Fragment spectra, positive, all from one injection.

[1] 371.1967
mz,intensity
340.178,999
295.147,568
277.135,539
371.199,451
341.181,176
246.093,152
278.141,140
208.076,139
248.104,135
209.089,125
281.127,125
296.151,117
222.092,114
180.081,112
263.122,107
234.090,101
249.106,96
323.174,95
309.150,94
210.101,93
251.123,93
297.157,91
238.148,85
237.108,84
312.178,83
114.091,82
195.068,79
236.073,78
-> C21H27N2O4+; most likely C21H26N2O4 as [M+H]+. No structure assigned. (p = 0.93). RT 173 s.
Chance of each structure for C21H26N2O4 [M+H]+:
0.35 CON1C(=O)C2(c3ccccc31)C1CC3C(CO1)C1C2C3(C(C)O)CN1C
0.65 something else
Peak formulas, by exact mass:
114.091 = C6H12NO+
180.081 = C13H10N+
208.076 = C14H10NO+
222.092 = C15H12NO+
277.135 = C18H17N2O+ loss of C3H10O3
281.127 = C17H17N2O2+ loss of C4H10O2
297.157 = C18H21N2O2+ loss of C3H6O2
309.150 = C20H21O3+ loss of CH6N2O
323.174 = C20H23N2O2+ loss of CH4O2
371.199 = C21H27N2O4+ (precursor)

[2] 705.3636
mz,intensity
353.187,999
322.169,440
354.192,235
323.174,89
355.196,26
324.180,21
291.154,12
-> Composition C42H49N4O6+; not identified further. (p = 0.96). RT 186 s.

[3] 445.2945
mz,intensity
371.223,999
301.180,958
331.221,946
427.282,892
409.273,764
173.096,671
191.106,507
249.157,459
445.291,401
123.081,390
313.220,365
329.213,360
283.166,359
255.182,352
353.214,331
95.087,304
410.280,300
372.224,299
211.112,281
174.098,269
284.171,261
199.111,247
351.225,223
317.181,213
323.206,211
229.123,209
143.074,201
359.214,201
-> Composition C27H41O5+; not identified further. Class: Steroids and steroid derivatives. (p = 0.98). RT 193 s.
Peak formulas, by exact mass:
123.081 = C8H11O+
173.096 = C12H13O+
191.106 = C12H15O2+
199.111 = C14H15O+
211.112 = C15H15O+
229.123 = C15H17O2+
301.180 = C19H25O3+
329.213 = C21H29O3+
371.223 = C23H31O4+ loss of C4H10O
409.273 = C27H37O3+ loss of 2 H2O
427.282 = C27H39O4+ loss of H2O
445.291 = C27H41O5+ (precursor)

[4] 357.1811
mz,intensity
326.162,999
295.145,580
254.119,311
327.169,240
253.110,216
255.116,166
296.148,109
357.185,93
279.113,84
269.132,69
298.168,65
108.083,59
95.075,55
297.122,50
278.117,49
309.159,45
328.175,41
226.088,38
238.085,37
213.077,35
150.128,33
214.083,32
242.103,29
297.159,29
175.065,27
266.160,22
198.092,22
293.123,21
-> C20H25N2O4+; most likely C20H24N2O4 as [M+H]+. No structure assigned. (p = 0.98). RT 196 s.
Chance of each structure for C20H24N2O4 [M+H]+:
0.08 CC=C1CNC2CC3(C(=O)N(OC)c4cc(O)ccc43)C3CC1C2CO3
0.08 CCC1=NC2CC3(C(=O)N(OC)c4cc(OC)ccc43)C3CC1C2CO3
0.84 something else
Peak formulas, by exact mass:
254.119 = C16H16NO2+
278.117 = C18H16NO2+ loss of C2H9NO2
279.113 = C17H15N2O2+ loss of C3H10O2
295.145 = C18H19N2O2+ loss of C2H6O2
297.122 = C17H17N2O3+ loss of C3H8O
309.159 = C19H21N2O2+ loss of CH4O2

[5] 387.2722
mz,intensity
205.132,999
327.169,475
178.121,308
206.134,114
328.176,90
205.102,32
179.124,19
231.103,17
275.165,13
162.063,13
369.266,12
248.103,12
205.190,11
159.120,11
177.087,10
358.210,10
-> Composition C20H36N4NaO2+; not identified further. (p = 0.98). RT 211 s.

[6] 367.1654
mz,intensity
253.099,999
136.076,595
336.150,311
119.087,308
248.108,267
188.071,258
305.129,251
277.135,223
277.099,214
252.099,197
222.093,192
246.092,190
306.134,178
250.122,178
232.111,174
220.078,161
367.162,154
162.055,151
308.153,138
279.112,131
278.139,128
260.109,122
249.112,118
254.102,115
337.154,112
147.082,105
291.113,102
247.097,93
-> C21H23N2O4+; most likely C21H22N2O4 as [M+H]+. No structure assigned. (p = 0.90). RT 236 s.
Peak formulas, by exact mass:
136.076 = C8H10NO+
162.055 = C9H8NO2+
188.071 = C11H10NO2+
222.093 = C15H12NO+
232.111 = C17H14N+
246.092 = C17H12NO+
248.108 = C17H14NO+
250.122 = C17H16NO+
252.099 = C16H14NO2+
253.099 = C20H13+
278.139 = C15H20NO4+ loss of C6H3N
279.112 = C17H15N2O2+ loss of C4H8O2
291.113 = C18H15N2O2+ loss of C3H8O2
305.129 = C19H17N2O2+ loss of C2H6O2
367.162 = C21H23N2O4+ (precursor)

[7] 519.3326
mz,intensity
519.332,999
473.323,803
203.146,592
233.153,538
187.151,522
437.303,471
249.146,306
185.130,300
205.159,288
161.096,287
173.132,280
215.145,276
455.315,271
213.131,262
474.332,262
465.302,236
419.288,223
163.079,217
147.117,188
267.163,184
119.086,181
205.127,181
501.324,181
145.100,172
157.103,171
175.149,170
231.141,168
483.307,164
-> C30H47O7+; most likely C30H46O7 as [M+H]+. No structure assigned. (p = 0.97). RT 246 s.
Peak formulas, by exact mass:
119.086 = C9H11+
145.100 = C11H13+
147.117 = C11H15+
161.096 = C11H13O+
173.132 = C13H17+
175.149 = C13H19+
205.159 = C14H21O+
233.153 = C15H21O2+
249.146 = C15H21O3+
437.303 = C29H41O3+ loss of CH6O4
455.315 = C29H43O4+ loss of CH2O2 + H2O
465.302 = C30H41O4+ loss of 3 H2O
473.323 = C29H45O5+ loss of CH2O2
483.307 = C30H43O5+ loss of 2 H2O
501.324 = C30H45O6+ loss of H2O
519.332 = C30H47O7+ (precursor)

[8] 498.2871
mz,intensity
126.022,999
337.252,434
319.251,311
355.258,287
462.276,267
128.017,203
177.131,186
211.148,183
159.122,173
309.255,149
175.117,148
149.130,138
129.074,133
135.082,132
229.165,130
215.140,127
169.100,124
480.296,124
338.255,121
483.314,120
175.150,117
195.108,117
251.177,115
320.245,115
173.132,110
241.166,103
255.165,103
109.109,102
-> Composition C26H44NO6S+; not identified further. Class: Steroids and steroid derivatives. (p = 0.90). RT 254 s.
Peak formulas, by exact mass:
126.022 = C2H8NO3S+
128.017 = C5H6NOS+
135.082 = C6H15OS+
169.100 = C13H13+
173.132 = C13H17+
175.150 = C10H23S+
177.131 = C9H21OS+
211.148 = C16H19+
251.177 = C19H23+
309.255 = C23H33+
320.245 = C16H34NO5+
337.252 = C24H33O+

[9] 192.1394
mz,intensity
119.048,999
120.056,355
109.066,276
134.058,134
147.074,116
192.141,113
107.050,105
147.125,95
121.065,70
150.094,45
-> Composition C12H18NO+; not identified further. Class: Benzene and substituted derivatives. (p = 1.00). RT 269 s.
Peak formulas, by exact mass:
109.066 = C7H9O+ loss of C5H9N
119.048 = C8H7O+ loss of C4H11N
121.065 = C8H9O+ loss of C4H9N

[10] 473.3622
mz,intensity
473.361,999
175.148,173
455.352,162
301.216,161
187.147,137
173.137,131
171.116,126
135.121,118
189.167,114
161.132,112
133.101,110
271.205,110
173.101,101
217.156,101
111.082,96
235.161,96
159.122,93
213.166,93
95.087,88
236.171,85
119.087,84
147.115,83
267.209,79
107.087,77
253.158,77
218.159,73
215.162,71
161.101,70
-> Composition C30H49O4+; not identified further. (p = 0.99). RT 288 s.
Peak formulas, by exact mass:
133.101 = C10H13+
161.132 = C12H17+
171.116 = C13H15+
175.148 = C13H19+
187.147 = C14H19+
215.162 = C12H23O3+
253.158 = C18H21O+
267.209 = C20H27+
271.205 = C19H27O+
301.216 = C20H29O2+
455.352 = C30H47O3+ loss of H2O
473.361 = C30H49O4+ (precursor)

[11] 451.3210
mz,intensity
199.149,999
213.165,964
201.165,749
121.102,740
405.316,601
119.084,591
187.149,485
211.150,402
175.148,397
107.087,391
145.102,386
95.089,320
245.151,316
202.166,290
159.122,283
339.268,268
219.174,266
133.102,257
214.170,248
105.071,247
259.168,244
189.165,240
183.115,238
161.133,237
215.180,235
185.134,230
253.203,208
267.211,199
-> Composition C30H43O3+; not identified further. (p = 0.98). RT 299 s.
Chance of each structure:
0.20 Dysolenticin B, CC(C)=CC1C=C(C2CCC3(C)C4=CCC5C(C)(C)C(=O)CCC5(C)C4CCC23C)C(=O)O1 as [M+H]+
0.03 Quillaic acid, CC1(C)CCC2(C(=O)O)C(O)CC3(C)C(=CCC4C5(C)CCC(O)C(C)(C=O)C5CCC43C)C2C1 as [M+H-2H2O]+
0.77 something else
Peak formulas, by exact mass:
119.084 = C9H11+
121.102 = C9H13+
161.133 = C12H17+
175.148 = C13H19+
183.115 = C14H15+
187.149 = C14H19+
189.165 = C14H21+
199.149 = C15H19+
215.180 = C16H23+
219.174 = C15H23O+
245.151 = C16H21O2+
259.168 = C17H23O2+
267.211 = C20H27+
339.268 = C24H35O+
405.316 = C29H41O+ loss of CH2O2

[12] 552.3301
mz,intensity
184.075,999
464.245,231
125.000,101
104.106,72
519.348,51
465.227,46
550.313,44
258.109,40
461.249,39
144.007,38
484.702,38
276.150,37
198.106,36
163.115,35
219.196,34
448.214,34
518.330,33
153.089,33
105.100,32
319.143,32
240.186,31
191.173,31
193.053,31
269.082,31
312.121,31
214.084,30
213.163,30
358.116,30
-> Composition C26H51NO9P+; not identified further. (p = 0.97). RT 302 s.
Peak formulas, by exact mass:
104.106 = C5H14NO+
125.000 = C2H6O4P+
184.075 = C12H10NO+
465.227 = C21H38O9P+ loss of C5H13N

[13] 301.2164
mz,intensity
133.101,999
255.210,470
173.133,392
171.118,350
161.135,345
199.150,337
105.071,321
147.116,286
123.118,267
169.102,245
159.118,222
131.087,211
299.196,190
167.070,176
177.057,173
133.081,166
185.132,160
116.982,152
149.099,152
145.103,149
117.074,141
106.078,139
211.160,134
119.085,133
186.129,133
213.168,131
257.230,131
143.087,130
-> Composition C20H29O2+; not identified further. Class: Prenol lipids. (p = 1.00). RT 314 s.
Peak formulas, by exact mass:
105.071 = C8H9+
119.085 = C9H11+
123.118 = C9H15+
133.101 = C10H13+
147.116 = C11H15+
159.118 = C12H15+
169.102 = C13H13+
171.118 = C13H15+
173.133 = C13H17+
185.132 = C14H17+
255.210 = C19H27+ loss of CH2O2

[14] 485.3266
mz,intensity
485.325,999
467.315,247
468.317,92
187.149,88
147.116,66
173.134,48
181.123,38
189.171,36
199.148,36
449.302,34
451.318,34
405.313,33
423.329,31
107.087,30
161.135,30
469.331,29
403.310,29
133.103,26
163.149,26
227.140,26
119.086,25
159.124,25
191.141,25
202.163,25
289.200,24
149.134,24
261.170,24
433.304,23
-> Composition C30H45O5+; not identified further. (p = 0.90). RT 331 s.
Peak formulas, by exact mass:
119.086 = C9H11+
147.116 = C11H15+
163.149 = C12H19+
187.149 = C14H19+
191.141 = C13H19O+
199.148 = C15H19+
261.170 = C13H25O5+
289.200 = C15H29O5+
405.313 = C29H41O+ loss of CH4O4
449.302 = C30H41O3+ loss of 2 H2O
467.315 = C30H43O4+ loss of H2O
485.325 = C30H45O5+ (precursor)

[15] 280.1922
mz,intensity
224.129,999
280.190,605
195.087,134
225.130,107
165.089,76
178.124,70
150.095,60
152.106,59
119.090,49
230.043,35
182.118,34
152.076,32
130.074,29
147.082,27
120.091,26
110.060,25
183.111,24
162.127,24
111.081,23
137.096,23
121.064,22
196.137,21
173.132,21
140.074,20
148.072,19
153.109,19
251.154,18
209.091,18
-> C16H26NO3+; most likely C16H25NO3 as [M+H]+. No structure assigned. (p = 0.93). RT 361 s.
Peak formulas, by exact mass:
152.106 = C9H14NO+
165.089 = C10H13O2+
224.129 = C12H18NO3+ loss of C4H8
280.190 = C16H26NO3+ (precursor)

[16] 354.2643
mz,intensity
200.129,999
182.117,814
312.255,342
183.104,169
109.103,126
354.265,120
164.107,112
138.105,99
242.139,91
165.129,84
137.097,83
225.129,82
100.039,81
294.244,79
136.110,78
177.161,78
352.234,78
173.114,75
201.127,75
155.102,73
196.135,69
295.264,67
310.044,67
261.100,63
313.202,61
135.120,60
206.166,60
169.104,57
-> Composition C20H36NO4+; not identified further. (p = 1.00). RT 368 s.
Peak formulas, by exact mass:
100.039 = C4H6NO2+
164.107 = C10H14NO+
182.117 = C10H16NO2+
200.129 = C10H18NO3+
242.139 = C12H20NO4+
294.244 = C18H32NO2+ loss of C2H4O2
295.264 = C19H35O2+ loss of CHNO2
312.255 = C18H34NO3+ loss of C2H2O
354.265 = C20H36NO4+ (precursor)

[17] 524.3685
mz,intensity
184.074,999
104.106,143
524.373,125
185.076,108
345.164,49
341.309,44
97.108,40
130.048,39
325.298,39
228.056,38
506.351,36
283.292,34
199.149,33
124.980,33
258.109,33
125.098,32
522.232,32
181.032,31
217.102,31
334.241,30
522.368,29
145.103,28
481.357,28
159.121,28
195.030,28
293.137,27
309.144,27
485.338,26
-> Fragments are those of a lysophosphatidylcholine. Mass fits LPC 18:0, C26H54NO7P, as [M+H]+. RT 395 s.
Peak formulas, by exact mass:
104.106 = C5H14NO+

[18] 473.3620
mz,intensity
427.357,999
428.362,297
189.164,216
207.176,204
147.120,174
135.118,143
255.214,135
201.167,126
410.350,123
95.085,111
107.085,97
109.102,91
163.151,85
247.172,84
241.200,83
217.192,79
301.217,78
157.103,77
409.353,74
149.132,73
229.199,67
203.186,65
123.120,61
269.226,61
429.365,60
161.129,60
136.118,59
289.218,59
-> C30H49O4+; most likely C30H48O4 as [M+H]+. No structure assigned. Class: Prenol lipids. (p = 0.95). RT 399 s.
Chance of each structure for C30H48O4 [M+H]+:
0.14 Hederagenin, CC1(C)CCC2(C(=O)O)CCC3(C)C(=CCC4C5(C)CCC(O)C(C)(CO)C5CCC43C)C2C1
0.09 Maslinic acid, CC1(C)CCC2(C(=O)O)CCC3(C)C(=CCC4C5(C)CC(O)C(O)C(C)(C)C5CCC43C)C2C1
0.05 Corosolic acid, CC1CCC2(C(=O)O)CCC3(C)C(=CCC4C5(C)CC(O)C(O)C(C)(C)C5CCC43C)C2C1C
0.03 24-hydroxyursolic acid, CC1CCC2(C(=O)O)CCC3(C)C(=CCC4C5(C)CCC(O)C(C)(CO)C5CCC43C)C2C1C
0.69 something else
Peak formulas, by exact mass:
95.085 = C7H11+
107.085 = C8H11+
109.102 = C8H13+
149.132 = C11H17+
189.164 = C14H21+
269.226 = C20H29+
301.217 = C20H29O2+
427.357 = C29H47O2+ loss of CH2O2

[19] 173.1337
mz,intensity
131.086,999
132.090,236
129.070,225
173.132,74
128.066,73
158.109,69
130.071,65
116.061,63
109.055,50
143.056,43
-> Composition C13H17+; not identified further. (p = 1.00). RT 400 s.
Chance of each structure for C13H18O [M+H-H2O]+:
0.06 4-(4-propan-2-ylphenyl)but-3-en-2-ol, CC(O)C=Cc1ccc(C(C)C)cc1
0.05 2-(5,6,7,8-tetrahydronaphthalen-2-yl)propan-2-ol, CC(C)(O)c1ccc2c(c1)CCCC2
0.89 something else
Peak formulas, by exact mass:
129.070 = C10H9+ loss of C3H8
131.086 = C10H11+ loss of C3H6
173.132 = C13H17+ (precursor)

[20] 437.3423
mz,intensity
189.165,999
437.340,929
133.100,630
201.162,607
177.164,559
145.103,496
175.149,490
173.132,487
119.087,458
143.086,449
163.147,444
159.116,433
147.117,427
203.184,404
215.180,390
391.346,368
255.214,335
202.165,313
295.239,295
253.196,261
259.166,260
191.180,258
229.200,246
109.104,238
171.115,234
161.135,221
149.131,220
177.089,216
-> Tentative composition C30H45O2+. Class: Prenol lipids. (p = 0.88). RT 423 s.
Peak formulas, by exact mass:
119.087 = C9H11+
133.100 = C10H13+
143.086 = C11H11+
147.117 = C11H15+
149.131 = C11H17+
159.116 = C12H15+
163.147 = C12H19+
171.115 = C13H15+
173.132 = C13H17+
175.149 = C13H19+
177.164 = C13H21+
189.165 = C14H21+
191.180 = C14H23+
201.162 = C15H21+
215.180 = C16H23+
253.196 = C19H25+
295.239 = C22H31+
437.340 = C30H45O2+ (precursor)

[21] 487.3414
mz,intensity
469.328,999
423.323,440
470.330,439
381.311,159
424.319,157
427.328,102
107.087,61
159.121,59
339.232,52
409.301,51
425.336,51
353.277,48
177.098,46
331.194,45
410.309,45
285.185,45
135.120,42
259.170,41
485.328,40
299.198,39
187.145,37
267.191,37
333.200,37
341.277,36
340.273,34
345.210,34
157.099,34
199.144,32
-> C30H47O5+; most likely C30H46O5 as [M+H]+. No structure assigned. (p = 0.93). RT 428 s.
Peak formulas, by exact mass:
107.087 = C8H11+
259.170 = C17H23O2+
285.185 = C19H25O2+
339.232 = C23H31O2+
381.311 = C27H41O+
423.323 = C29H43O2+ loss of CH2O2 + H2O
469.328 = C30H45O4+ loss of H2O

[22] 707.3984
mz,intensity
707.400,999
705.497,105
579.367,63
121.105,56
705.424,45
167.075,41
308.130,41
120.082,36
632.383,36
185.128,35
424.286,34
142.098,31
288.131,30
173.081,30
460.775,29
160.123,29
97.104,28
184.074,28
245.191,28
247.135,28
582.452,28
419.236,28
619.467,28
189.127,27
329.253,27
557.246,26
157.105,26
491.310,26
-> No annotation. RT 432 s.

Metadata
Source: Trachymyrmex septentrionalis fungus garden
MS platform: maXis
Study design: Fungus gardens of the ant Trachymyrmex septentrionalis were extracted and profiled by LC-MS/MS for metabolomics. Samples are numbered fungus garden extracts with no explicit treatment groups, alongside methanol blanks and standard mixes.
Extract: DCM:MeOH 2:1
Method: C18 UHPLC, maXis Q-TOF ESI
Material: fungus garden
Data set: 20180213 NSF FGA metadata MassIVE
Repository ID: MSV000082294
